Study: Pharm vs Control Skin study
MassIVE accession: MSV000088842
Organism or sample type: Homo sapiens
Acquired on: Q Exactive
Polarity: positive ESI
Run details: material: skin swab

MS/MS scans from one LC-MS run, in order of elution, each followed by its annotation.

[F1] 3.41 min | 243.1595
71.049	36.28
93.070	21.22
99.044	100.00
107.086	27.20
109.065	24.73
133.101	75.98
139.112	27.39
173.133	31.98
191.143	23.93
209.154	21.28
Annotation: Ion C13H23O4+, likely [M+H]+ of C13H22O4; structure open. (p = 0.89).
Annotated peaks: m/z 71.049 C4H7O+; m/z 93.070 C7H9+; m/z 99.044 C5H7O2+; m/z 107.086 C8H11+; m/z 109.065 C7H9O+; m/z 133.101 C10H13+; m/z 139.112 C9H15O+

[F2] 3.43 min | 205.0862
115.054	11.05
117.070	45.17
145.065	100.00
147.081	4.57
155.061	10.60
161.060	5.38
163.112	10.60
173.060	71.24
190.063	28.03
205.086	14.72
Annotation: Ion formula C12H13O3+; adduct and structure open. (p = 1.00).
Annotated peaks: m/z 115.054 C9H7+; m/z 117.070 C9H9+; m/z 145.065 C10H9O+; m/z 147.081 C10H11O+; m/z 161.060 C10H9O2+; m/z 173.060 C11H9O2+; m/z 190.063 C11H10O3+•; m/z 205.086 precursor

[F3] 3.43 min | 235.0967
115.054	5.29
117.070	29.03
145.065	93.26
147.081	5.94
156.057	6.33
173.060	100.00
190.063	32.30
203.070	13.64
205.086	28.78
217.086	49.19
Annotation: Ion C13H15O4+, likely [M+H]+ of C13H14O4; structure open. (p = 0.75).
Annotated peaks: m/z 115.054 C9H7+; m/z 117.070 C9H9+; m/z 145.065 C10H9O+; m/z 147.081 C10H11O+; m/z 173.060 C11H9O2+; m/z 190.063 C11H10O3+•; m/z 203.070 C12H11O3+; m/z 205.086 C12H13O3+; m/z 217.086 C13H13O3+

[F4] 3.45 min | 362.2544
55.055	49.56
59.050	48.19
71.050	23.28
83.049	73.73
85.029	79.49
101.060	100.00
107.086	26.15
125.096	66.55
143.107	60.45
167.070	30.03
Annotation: Ion C18H36NO6+, likely [M+NH4]+ of C18H32O6; structure open. (p = 0.91).
Annotated peaks: m/z 55.055 C4H7+; m/z 59.050 C3H7O+; m/z 71.050 C4H7O+; m/z 83.049 C5H7O+; m/z 85.029 C4H5O2+; m/z 101.060 C5H9O2+; m/z 107.086 C8H11+; m/z 125.096 C8H13O+; m/z 143.107 C8H15O2+; m/z 167.070 C9H11O3+

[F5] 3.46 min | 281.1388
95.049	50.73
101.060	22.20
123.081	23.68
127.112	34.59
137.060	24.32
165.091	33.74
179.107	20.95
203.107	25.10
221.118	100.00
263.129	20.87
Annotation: Ion C15H21O5+, likely [M+H]+ of C15H20O5; structure open. (p = 0.75).
Possible structures for C15H20O5 [M+H]+ (probability): Phaseic acid, CC(C=CC1(O)C2(C)COC1(C)CC(=O)C2)=CC(=O)O 0.31; something else 0.69
Annotated peaks: m/z 95.049 C6H7O+; m/z 101.060 C5H9O2+; m/z 127.112 C8H15O+; m/z 137.060 C8H9O2+; m/z 165.091 C10H13O2+; m/z 179.107 C11H15O2+; m/z 203.107 C13H15O2+; m/z 221.118 C13H17O3+; m/z 263.129 C15H19O4+

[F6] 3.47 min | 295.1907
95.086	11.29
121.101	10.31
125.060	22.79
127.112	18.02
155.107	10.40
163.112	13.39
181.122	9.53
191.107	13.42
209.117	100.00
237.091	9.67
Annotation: Ion C17H27O4+, likely [M+H]+ of C17H26O4; structure open. (p = 0.88).
Annotated peaks: m/z 95.086 C7H11+; m/z 121.101 C9H13+; m/z 125.060 C7H9O2+; m/z 127.112 C8H15O+; m/z 155.107 C9H15O2+; m/z 163.112 C11H15O+; m/z 181.122 C11H17O2+; m/z 191.107 C12H15O2+; m/z 209.117 C12H17O3+

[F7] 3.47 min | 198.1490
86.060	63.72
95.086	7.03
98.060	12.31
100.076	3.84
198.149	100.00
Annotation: Ion formula C11H20NO2+; adduct and structure open. Class: Pyrrolidines. (p = 1.00).
Annotated peaks: m/z 86.060 C4H8NO+; m/z 95.086 C7H11+; m/z 98.060 C5H8NO+; m/z 100.076 C5H10NO+; m/z 198.149 precursor

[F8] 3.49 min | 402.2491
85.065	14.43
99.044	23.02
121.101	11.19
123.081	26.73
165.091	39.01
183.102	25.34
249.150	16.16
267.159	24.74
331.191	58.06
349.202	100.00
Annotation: Ion C20H36NO7+, likely [M+NH4]+ of C20H32O7; structure open. (p = 0.93).
Annotated peaks: m/z 85.065 C5H9O+; m/z 99.044 C5H7O2+; m/z 121.101 C9H13+; m/z 165.091 C10H13O2+; m/z 183.102 C10H15O3+; m/z 267.159 C15H23O4+; m/z 331.191 C20H27O4+; m/z 349.202 C20H29O5+

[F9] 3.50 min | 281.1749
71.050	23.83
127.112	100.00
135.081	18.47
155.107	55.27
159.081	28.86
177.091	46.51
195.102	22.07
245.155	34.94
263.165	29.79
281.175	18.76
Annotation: Ion formula C16H25O4+; adduct and structure open. (p = 0.99).
Annotated peaks: m/z 71.050 C4H7O+; m/z 127.112 C8H15O+; m/z 135.081 C9H11O+; m/z 155.107 C9H15O2+; m/z 177.091 C11H13O2+; m/z 195.102 C11H15O3+; m/z 245.155 C16H21O2+; m/z 263.165 C16H23O3+; m/z 281.175 precursor

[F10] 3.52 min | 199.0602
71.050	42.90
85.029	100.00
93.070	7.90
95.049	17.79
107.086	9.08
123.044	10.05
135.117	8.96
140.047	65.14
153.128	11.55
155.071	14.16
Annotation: Ion C9H11O5+, likely [M+H]+ of C9H10O5; structure open. (p = 0.99).
Possible structures for C9H10O5 [M+H]+ (probability): Syringic acid, COc1cc(C(=O)O)cc(OC)c1O 0.14; 3-Hydroxy-4,5-dimethoxybenzoic acid, COc1cc(C(=O)O)cc(O)c1OC 0.05; something else 0.81
Annotated peaks: m/z 71.050 C4H7O+; m/z 85.029 C4H5O2+; m/z 93.070 C7H9+; m/z 95.049 C6H7O+; m/z 123.044 C7H7O2+; m/z 140.047 C7H8O3+•; m/z 155.071 C8H11O3+

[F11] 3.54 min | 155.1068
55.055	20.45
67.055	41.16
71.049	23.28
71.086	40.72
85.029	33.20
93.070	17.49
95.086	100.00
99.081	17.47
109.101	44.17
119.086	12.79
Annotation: Ion formula C9H15O2+; adduct and structure open. (p = 1.00).
Annotated peaks: m/z 55.055 C4H7+; m/z 67.055 C5H7+; m/z 71.049 C4H7O+; m/z 71.086 C5H11+; m/z 85.029 C4H5O2+; m/z 93.070 C7H9+; m/z 95.086 C7H11+; m/z 99.081 C6H11O+; m/z 109.101 C8H13+; m/z 119.086 C9H11+

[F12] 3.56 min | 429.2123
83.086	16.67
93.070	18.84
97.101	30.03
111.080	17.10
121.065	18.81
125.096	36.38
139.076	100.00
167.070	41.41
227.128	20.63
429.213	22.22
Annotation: Ion formula C21H33O9+; adduct and structure open. (p = 0.95).
Annotated peaks: m/z 83.086 C6H11+; m/z 93.070 C7H9+; m/z 97.101 C7H13+; m/z 111.080 C7H11O+; m/z 121.065 C8H9O+; m/z 125.096 C8H13O+; m/z 139.076 C8H11O2+; m/z 167.070 C9H11O3+; m/z 227.128 C12H19O4+; m/z 429.213 precursor
